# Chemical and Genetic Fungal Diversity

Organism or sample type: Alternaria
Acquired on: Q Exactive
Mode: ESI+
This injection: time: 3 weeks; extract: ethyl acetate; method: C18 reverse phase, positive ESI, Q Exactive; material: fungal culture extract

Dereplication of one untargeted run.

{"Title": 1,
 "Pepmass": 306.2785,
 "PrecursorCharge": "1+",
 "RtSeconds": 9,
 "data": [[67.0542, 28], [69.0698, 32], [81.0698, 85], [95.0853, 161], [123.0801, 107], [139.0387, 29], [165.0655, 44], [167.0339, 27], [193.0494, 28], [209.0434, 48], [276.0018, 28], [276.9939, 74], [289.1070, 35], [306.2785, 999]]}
Composition C20H36NO+; not identified further. Confidence 0.99.
Peak assignments: 67.0542 C5H7+; 69.0698 C5H9+; 81.0698 C6H9+; 95.0853 C7H11+; 123.0801 C8H11O+; 306.2785 C20H36NO+ (precursor)

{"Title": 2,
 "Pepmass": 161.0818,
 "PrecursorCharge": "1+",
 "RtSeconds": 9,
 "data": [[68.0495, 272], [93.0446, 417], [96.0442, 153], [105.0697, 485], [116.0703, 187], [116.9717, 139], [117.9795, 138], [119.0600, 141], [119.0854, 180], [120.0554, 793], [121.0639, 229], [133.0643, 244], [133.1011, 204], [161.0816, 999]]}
Composition C8H9N4+; not identified further. Confidence 1.00.
Peak assignments: 68.0495 C4H6N+; 93.0446 C5H5N2+; 119.0600 C7H7N2+; 120.0554 C6H6N3+; 121.0639 C6H7N3+•; 161.0816 C8H9N4+ (precursor)

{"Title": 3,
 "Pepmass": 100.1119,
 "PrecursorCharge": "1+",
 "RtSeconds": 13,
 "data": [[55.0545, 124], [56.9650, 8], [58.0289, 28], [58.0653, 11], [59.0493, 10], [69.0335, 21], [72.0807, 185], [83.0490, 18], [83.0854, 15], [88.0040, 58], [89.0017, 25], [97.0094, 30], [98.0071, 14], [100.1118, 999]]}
Likely formula C6H13N ([M+H]+, ion C6H14N+). Confidence 0.95.
Peak assignments: 55.0545 C4H7+; 58.0653 C3H8N+; 72.0807 C4H10N+; 83.0854 C6H11+; 100.1118 C6H14N+ (precursor)
